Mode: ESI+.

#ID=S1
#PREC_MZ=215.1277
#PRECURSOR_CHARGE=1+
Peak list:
64.9322 19.23; 69.0704 3.17; 71.0495 2.05; 95.0858 11.82 C7H11+; 109.1014 100.00 C8H13+; 110.1048 4.58; 127.1118 23.16 C8H15O+; 137.0960 33.06 C9H13O+; 155.1067 13.12 C9H15O2+; 215.1274 4.46 C11H19O4+ (precursor)
ID: Likely formula C11H18O4 ([M+H]+, ion C11H19O4+). Confidence 0.94. Retention time: 851 s.

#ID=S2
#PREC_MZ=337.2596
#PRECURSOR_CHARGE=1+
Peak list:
72.0811 2.43 C4H10N+; 120.0808 3.20 C8H10N+; 144.1022 7.43 C7H14NO2+; 166.0863 6.08 C9H12NO2+; 176.1182 1.72 C10H14N3+; 178.1224 2.89 C11H16NO+; 195.1488 1.65 C11H19N2O+; 220.1450 6.64 C12H18N3O+; 237.1707 34.91 C12H21N4O+; 238.1728 2.41;
302.2221 4.66; 319.2496 4.05 C18H31N4O+; 320.2332 1.65 C18H30N3O2+; 337.2595 100.00 C18H33N4O2+ (precursor)
ID: Tentative composition C18H33N4O2+. Confidence 0.76. Retention time: 857 s.

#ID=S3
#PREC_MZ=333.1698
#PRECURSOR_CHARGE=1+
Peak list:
85.0287 21.78 C4H5O2+; 145.1010 12.34 C11H13+; 171.1165 15.62 C13H15+; 175.0752 11.10 C11H11O2+; 185.0602 12.98 C12H9O2+; 185.0968 14.62 C13H13O+; 195.1172 11.40 C15H15+; 197.0962 15.60 C14H13O+; 199.1118 17.54 C14H15O+; 203.0702 22.51 C12H11O3+;
213.1278 10.99 C15H17O+; 217.0866 15.32 C13H13O3+; 217.1220 26.90 C14H17O2+; 219.0653 17.88 C12H11O4+; 225.0914 27.69; 227.0705 54.79; 229.1225 14.27 C15H17O2+; 231.1382 20.74 C15H19O2+; 241.1223 100.00 C16H17O2+; 243.1025 11.33 C15H15O3+;
255.1378 30.83 C17H19O2+; 257.1169 20.18 C16H17O3+; 259.1329 16.39 C16H19O3+; 273.1489 23.89 C17H21O3+; 275.1254 10.86; 283.1325 48.19 C18H19O3+; 301.1437 33.94 C18H21O4+; 333.1701 10.82 C19H25O5+ (precursor)
ID: The ion is C19H25O5+. Confidence 0.92. Retention time: 864 s.

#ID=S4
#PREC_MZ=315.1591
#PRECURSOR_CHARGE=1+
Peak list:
70.8910 4.30; 85.0289 4.68 C4H5O2+; 131.0859 8.83 C10H11+; 145.1009 19.92 C11H13+; 150.8158 5.12; 171.1169 9.24 C13H15+; 181.0998 4.61; 183.0812 4.06 C13H11O+; 185.0966 16.76 C13H13O+; 187.1478 4.38 C14H19+;
189.0905 6.11 C12H13O2+; 199.1125 44.80 C14H15O+; 200.1146 5.20; 213.1284 5.51 C15H17O+; 217.1231 12.89 C14H17O2+; 223.1123 12.61 C16H15O+; 225.0907 46.73 C15H13O2+; 226.0958 5.69; 227.0698 12.30 C14H11O3+; 231.1383 55.52 C15H19O2+;
232.1426 5.32; 241.1223 100.00 C16H17O2+; 242.1263 16.78; 243.1018 6.80 C15H15O3+; 257.1171 65.23 C16H17O3+; 258.1205 9.92; 273.1489 9.05 C17H21O3+; 283.1334 16.36 C18H19O3+
ID: The ion is C19H23O4+. Confidence 0.96. Retention time: 864 s.

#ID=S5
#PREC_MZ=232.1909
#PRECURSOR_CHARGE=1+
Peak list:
57.0704 2.33 C4H9+; 74.0604 7.51 C3H8NO+; 88.0758 10.08 C4H10NO+; 119.0852 2.38 C9H11+; 120.0654 5.60 C4H10NO3+; 145.1011 8.69; 171.1166 5.32; 174.1262 2.50; 186.1853 29.52 C11H24NO+; 187.1884 2.88;
199.1118 17.26; 200.1147 4.89; 214.1805 4.99 C12H24NO2+; 232.1908 100.00 C12H26NO3+ (precursor)
ID: Likely formula C12H25NO3 ([M+H]+, ion C12H26NO3+). Class: Carboxylic acids and derivatives. Confidence 0.99. Retention time: 866 s.
Possible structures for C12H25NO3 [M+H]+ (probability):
CCCCCCCCN(CCO)CC(=O)O (in silico): 16%
something else: 84%

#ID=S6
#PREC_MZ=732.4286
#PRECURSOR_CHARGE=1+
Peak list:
70.0657 27.10 C4H8N+; 86.0968 29.64 C5H12N+; 120.0809 48.75 C8H10N+; 143.1178 9.01 C7H15N2O+; 157.0971 8.17 C7H13N2O2+; 167.0816 18.96 C8H11N2O2+; 171.1129 18.80 C8H15N2O2+; 173.1286 5.88 C8H17N2O2+; 185.0921 32.86 C8H13N2O3+; 201.1232 13.06 C9H17N2O3+;
217.1338 5.62 C13H17N2O+; 231.1703 17.97 C11H23N2O3+; 245.1283 6.78 C14H17N2O2+; 252.1706 4.89 C13H22N3O2+; 270.1820 5.76 C13H24N3O3+; 273.1594 5.02; 280.1655 31.40 C14H22N3O3+; 298.1761 26.29 C14H24N3O4+; 314.1501 11.87 C17H20N3O3+; 318.1773 8.38 C12H24N5O5+;
332.1604 8.51 C17H22N3O4+; 397.2448 4.87; 415.2551 100.00 C19H35N4O6+; 416.2588 9.71; 427.2332 4.67; 562.3233 24.91 C28H44N5O7+; 597.3394 13.79 C31H45N6O6+; 615.3506 9.94 C31H47N6O7+
ID: Likely formula C36H57N7O9 ([M+H]+, ion C36H58N7O9+). Confidence 0.91. Retention time: 868 s.

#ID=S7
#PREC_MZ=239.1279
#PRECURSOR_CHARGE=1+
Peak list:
67.9309 6.37; 72.0449 7.44; 89.0597 2.40; 91.0546 2.49; 93.0701 3.84; 107.0857 10.72 C8H11+; 119.0854 2.77; 123.0442 12.54 C7H7O2+; 133.1011 7.99 C10H13+; 135.1167 16.72 C10H15+;
151.1118 3.31; 161.0959 17.42 C11H13O+; 179.1066 100.00 C11H15O2+; 180.1102 10.47; 234.8647 2.30; 239.1278 10.39 C13H19O4+ (precursor)
ID: Likely formula C13H18O4 ([M+H]+, ion C13H19O4+). Confidence 0.95. Retention time: 874 s.
Possible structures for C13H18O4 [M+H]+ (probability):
CC(=O)OC1CC(C)(C)C2=CC(=O)OC2(C)C1 (in silico): 17%
CC(=O)OC1CCC2(C)OC(=O)C=C2C1(C)C: 8%
something else: 75%

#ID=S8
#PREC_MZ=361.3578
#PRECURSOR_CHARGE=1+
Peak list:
69.0707 1.40 C5H9+; 70.0656 1.19 C4H8N+; 72.0813 16.88 C4H10N+; 84.0811 4.03 C5H10N+; 86.0969 1.34 C5H12N+; 98.0968 10.01 C6H12N+; 114.0916 2.75; 276.2691 1.51 C19H34N+; 280.6978 1.07; 290.2842 15.88 C20H36N+;
291.2880 3.32; 293.2947 2.48 C19H37N2+; 318.0078 1.10; 361.3576 100.00 C24H45N2+ (precursor)
ID: The ion is C24H45N2+. Confidence 0.96. Retention time: 876 s.

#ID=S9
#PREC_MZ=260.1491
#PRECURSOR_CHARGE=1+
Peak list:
67.0598 3.18; 67.0630 4.95; 95.0856 2.05; 109.1015 45.75 C8H13+; 110.1044 2.06; 137.0962 70.95 C9H13O+; 138.0997 5.64; 151.1115 2.45; 155.1067 6.12 C9H15O2+; 183.1019 19.85 C10H15O3+;
197.1174 100.00 C11H17O3+; 198.1208 6.30; 260.1505 2.73 C12H22NO5+ (precursor)
ID: Likely formula C12H18O5 ([M+NH4]+, ion C12H22NO5+). Confidence 0.98. Retention time: 878 s.

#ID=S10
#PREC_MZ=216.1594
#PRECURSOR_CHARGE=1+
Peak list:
69.0703 6.22 C5H9+; 71.0495 4.57 C4H7O+; 81.0701 5.21 C6H9+; 84.9598 4.35; 93.0702 3.42; 97.0650 4.66 C6H9O+; 107.0854 3.75; 109.1012 5.19 C8H13+; 111.0443 4.10 C6H7O2+; 111.1173 7.94 C8H15+;
121.0570 3.02; 121.0649 14.45 C8H9O+; 127.1120 4.08 C8H15O+; 129.0547 4.06 C6H9O3+; 135.1166 13.28 C10H15+; 152.1432 11.81 C10H18N+; 153.1273 10.33 C10H17O+; 155.0704 8.61; 170.1537 4.59 C10H20NO+; 173.0810 15.60;
188.1077 4.49; 198.1489 100.00 C11H20NO2+; 199.1526 9.51
ID: Likely formula C11H21NO3 ([M+H]+, ion C11H22NO3+). Confidence 0.85. Retention time: 901 s.

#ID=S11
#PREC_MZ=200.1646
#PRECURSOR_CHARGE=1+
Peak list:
55.0549 19.92 C4H7+; 67.0549 47.23 C5H7+; 69.0704 91.24 C5H9+; 71.0495 36.75 C4H7O+; 79.0550 11.88 C6H7+; 81.0702 100.00 C6H9+; 83.0859 19.43 C6H11+; 84.9599 13.33; 85.0652 71.42 C5H9O+; 95.0860 79.95 C7H11+;
97.0652 13.32 C6H9O+; 99.0806 21.51 C6H11O+; 106.0654 18.11 C7H8N+; 111.1170 53.72 C8H15+; 112.1205 10.96; 113.9635 9.19; 119.0860 10.27 C9H11+; 121.1011 14.52 C9H13+; 123.1164 16.80 C9H15+; 130.0711 9.63;
137.1324 12.45 C10H17+; 147.1167 61.25 C11H15+; 165.1273 48.64 C11H17O+; 183.1379 38.54 C11H19O2+; 191.0592 12.82; 200.1643 16.39 C11H22NO2+ (precursor)
ID: The ion is C11H22NO2+. Confidence 0.98. Retention time: 902 s.

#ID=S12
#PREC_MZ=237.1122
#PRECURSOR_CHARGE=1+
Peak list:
53.0392 7.83 C4H5+; 81.0339 50.15 C5H5O+; 104.0705 6.38; 105.0701 4.13 C8H9+; 107.0863 5.08 C8H11+; 109.0286 100.00 C6H5O2+; 109.0650 5.42 C7H9O+; 110.0319 5.51; 111.0805 5.56 C7H11O+; 113.0594 3.79;
117.0698 6.23 C9H9+; 123.0443 4.84 C7H7O2+; 123.8956 3.76; 127.0754 4.61 C7H11O2+; 131.0855 4.88 C10H11+; 145.1012 9.91 C11H13+; 146.8999 3.64; 146.9470 3.63; 173.0958 10.00 C12H13O+; 177.0910 7.40 C11H13O2+;
191.1068 9.11 C12H15O2+; 219.1020 4.48 C13H15O3+; 237.1117 49.07 C13H17O4+ (precursor)
ID: Likely formula C13H16O4 ([M+H]+, ion C13H17O4+). Confidence 0.71. Retention time: 903 s.
Possible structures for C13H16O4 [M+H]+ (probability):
O=Cc1ccc(COC(=O)C2CCCCC2)o1 (in silico): 9%
[5-[(5-ethylfuran-2-yl)methoxymethyl]furan-2-yl]methanol, CCc1ccc(COCc2ccc(CO)o2)o1: 4%
something else: 87%

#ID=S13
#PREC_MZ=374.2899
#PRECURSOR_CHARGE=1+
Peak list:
60.0815 9.97 C3H10N+; 66.9035 1.98; 72.0813 8.23 C4H10N+; 85.0289 51.22 C4H5O2+; 86.0969 6.65 C5H12N+; 92.0016 1.78; 120.0809 3.27 C8H10N+; 132.1023 6.10 C6H14NO2+; 143.1179 2.56; 177.1637 4.31 C13H21+;
195.1746 8.65 C13H23O+; 256.0660 2.09; 297.2056 13.83 C17H29O4+; 359.2694 2.00; 374.2903 100.00 C20H40NO5+ (precursor)
ID: Level 3: CAR 13:0;O | C20H39NO5 | [M+H]+. Retention time: 915 s.

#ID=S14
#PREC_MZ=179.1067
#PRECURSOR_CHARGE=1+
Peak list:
54.9316 5.78; 54.9656 5.38; 64.9316 14.81; 64.9347 94.43; 67.0549 20.01 C5H7+; 71.0495 9.89 C4H7O+; 79.0546 32.91 C6H7+; 81.0704 30.25 C6H9+; 83.0495 6.41 C5H7O+; 88.0220 33.72;
91.0545 41.70 C7H7+; 93.0703 8.87 C7H9+; 95.0859 12.85 C7H11+; 105.0703 25.93 C8H9+; 109.0649 35.08 C7H9O+; 109.1017 7.81 C8H13+; 117.0702 22.23 C9H9+; 119.0857 100.00 C9H11+; 123.0802 7.39 C8H11O+; 133.1015 41.70 C10H13+;
143.0861 6.56 C11H11+; 151.1125 5.83 C10H15O+; 161.0963 27.34 C11H13O+; 179.1066 54.10 C11H15O2+ (precursor)
ID: The ion is C11H15O2+. Confidence 0.99. Retention time: 932 s.

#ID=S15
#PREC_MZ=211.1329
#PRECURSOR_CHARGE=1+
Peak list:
57.0704 4.66 C4H9+; 69.0704 6.67 C5H9+; 71.0861 27.61 C5H11+; 81.0701 6.27 C6H9+; 95.0498 6.83 C6H7O+; 95.0856 7.37 C7H11+; 99.0809 28.17 C6H11O+; 105.0823 4.63; 113.0599 4.46 C6H9O2+; 151.1116 20.78 C10H15O+;
165.1282 7.55 C11H17O+; 181.8169 4.34; 182.9567 4.21; 183.1380 100.00 C11H19O2+; 184.1414 8.41; 211.1329 16.96 C12H19O3+ (precursor)
ID: The ion is C12H19O3+. Confidence 1.00. Retention time: 939 s.

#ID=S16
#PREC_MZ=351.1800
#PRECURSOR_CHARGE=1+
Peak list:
121.1018 3.92; 125.0597 9.63 C7H9O2+; 157.1006 6.09 C12H13+; 158.0666 2.26; 163.1122 18.96 C11H15O+; 169.0498 3.46; 179.0704 4.66 C10H11O3+; 181.1222 100.00 C11H17O2+; 182.1253 6.62; 185.0955 3.37;
193.1216 3.75; 199.0611 2.31; 217.0325 2.35; 217.1220 12.92 C14H17O2+; 235.1330 8.41 C14H19O3+; 273.1469 2.88; 301.9483 2.32; 333.1702 3.01; 344.1436 2.60; 351.1811 12.72 C19H27O6+ (precursor)
ID: Tentative composition C19H27O6+. Confidence 0.82. Retention time: 947 s.
Possible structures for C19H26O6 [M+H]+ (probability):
CC(=CC=C(O)C(=O)O)C(=O)CCC1C(=O)CCC2(C)C(O)CCC12: 24%
something else: 76%

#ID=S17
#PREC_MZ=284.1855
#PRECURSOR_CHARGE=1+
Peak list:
57.0705 2.18; 67.0614 4.97; 71.0861 3.44; 85.0289 16.14 C4H5O2+; 107.0858 10.45 C8H11+; 119.0854 2.04; 121.1015 2.31; 123.1170 29.37 C9H15+; 145.1011 7.23 C11H13+; 147.1169 12.79 C11H15+;
149.0966 3.31; 159.1380 3.46; 165.1271 6.96 C11H17O+; 171.1165 3.30; 189.1274 100.00 C13H17O+; 190.1306 8.73; 207.1388 8.95 C13H19O2+
ID: Likely formula C15H22O4 ([M+NH4]+, ion C15H26NO4+). Confidence 0.96. Retention time: 952 s.

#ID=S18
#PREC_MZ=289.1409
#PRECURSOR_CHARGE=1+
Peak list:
129.0549 0.88 C6H9O3+; 135.0806 0.85 C9H11O+; 145.1013 1.70 C11H13+; 219.9120 0.68; 229.1202 15.05 C13H18NaO2+; 230.1226 1.22; 289.1411 100.00 C15H22NaO4+ (precursor)
ID: Likely formula C15H22O4 ([M+Na]+, ion C15H22NaO4+). Confidence 0.97. Retention time: 952 s.

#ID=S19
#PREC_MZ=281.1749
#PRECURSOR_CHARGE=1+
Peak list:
95.0859 19.86 C7H11+; 109.1015 44.90 C8H13+; 125.0593 7.23 C7H9O2+; 139.0750 38.94 C8H11O2+; 147.1172 13.18 C11H15+; 149.0233 17.19 C8H5O3+; 150.0272 13.99; 153.0910 9.88 C9H13O2+; 165.0911 17.52 C10H13O2+; 189.1275 23.88 C13H17O+;
203.1439 13.35 C14H19O+; 221.1535 100.00 C14H21O2+; 222.1574 11.57
ID: Likely formula C16H24O4 ([M+H]+, ion C16H25O4+). Confidence 0.96. Retention time: 953 s.
Possible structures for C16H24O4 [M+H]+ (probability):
C=C(C)C(CCC1(C)CCC(OC)=CC1=O)OC(C)=O: 10%
COC1=C2C(C(C)C)CCC(C)(OC(C)=O)C2CC1=O: 3%
something else: 87%

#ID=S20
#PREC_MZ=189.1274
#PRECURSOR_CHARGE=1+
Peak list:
84.9601 9.32; 86.9797 1.99; 88.0216 2.29; 93.8663 1.73; 102.9704 3.12; 103.0089 1.88; 105.0033 2.45; 119.0856 5.05 C9H11+; 121.0648 3.27 C8H9O+; 143.0848 2.62;
145.1010 10.24 C11H13+; 147.0803 3.43 C10H11O+; 147.1169 10.19 C11H15+; 156.0934 7.23 C12H12+•; 159.1166 6.23 C12H15+; 163.8520 1.70; 165.0247 2.96; 171.1167 29.69 C13H15+; 174.1043 2.29; 175.0449 3.21;
189.1274 100.00 C13H17O+ (precursor)
ID: The ion is C13H17O+. Confidence 1.00. Retention time: 957 s.

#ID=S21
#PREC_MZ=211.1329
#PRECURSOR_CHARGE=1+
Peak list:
55.0549 22.52 C4H7+; 67.0548 36.06 C5H7+; 79.0547 37.11 C6H7+; 81.0339 13.00 C5H5O+; 81.0702 32.35 C6H9+; 83.0496 46.51 C5H7O+; 83.0860 39.62 C6H11+; 85.0652 15.39 C5H9O+; 91.0546 42.09 C7H7+; 93.0340 49.93 C6H5O+;
93.0702 51.46 C7H9+; 95.0495 19.13 C6H7O+; 105.0703 29.35 C8H9+; 107.0860 15.61 C8H11+; 109.0652 14.95 C7H9O+; 111.0442 25.17 C6H7O2+; 119.0858 23.18 C9H11+; 121.1016 12.51 C9H13+; 129.0701 15.71 C10H9+; 133.1013 22.85 C10H13+;
137.0597 21.59 C8H9O2+; 147.1170 100.00 C11H15+; 149.0960 29.66 C10H13O+; 151.1120 26.10 C10H15O+; 157.1013 12.52 C12H13+; 165.1275 29.03 C11H17O+; 175.1119 39.77 C12H15O+; 193.1228 21.29 C12H17O2+
ID: Likely formula C12H18O3 ([M+H]+, ion C12H19O3+). Confidence 0.70. Retention time: 966 s.

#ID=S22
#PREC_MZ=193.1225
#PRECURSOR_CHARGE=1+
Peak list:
59.0497 7.09 C3H7O+; 81.0701 7.81 C6H9+; 84.9600 8.01; 91.0546 12.78 C7H7+; 92.9438 4.93; 93.0340 4.89 C6H5O+; 93.0701 10.63 C7H9+; 95.0494 20.63 C6H7O+; 95.0857 6.76 C7H11+; 99.0807 8.45 C6H11O+;
105.0701 17.47 C8H9+; 107.0493 9.58 C7H7O+; 107.0857 7.23 C8H11+; 109.0651 5.27 C7H9O+; 111.0443 11.09 C6H7O2+; 119.0853 5.56 C9H11+; 129.0700 10.61 C10H9+; 133.0644 7.17 C9H9O+; 133.1013 14.60 C10H13+; 135.0440 8.29 C8H7O2+;
147.1167 48.49 C11H15+; 149.0959 17.07 C10H13O+; 151.1116 31.86 C10H15O+; 157.1009 6.84 C12H13+; 175.1117 31.64 C12H15O+; 193.1220 100.00 C12H17O2+ (precursor)
ID: The ion is C12H17O2+. Confidence 1.00. Retention time: 967 s.

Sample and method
Source: Pavona decussata
Mass spectrometer: ThermoTM Q-ExactiveTM mass spectrometer
Preparation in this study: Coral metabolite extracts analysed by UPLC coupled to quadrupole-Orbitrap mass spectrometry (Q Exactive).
Sample: material: coral
Dataset: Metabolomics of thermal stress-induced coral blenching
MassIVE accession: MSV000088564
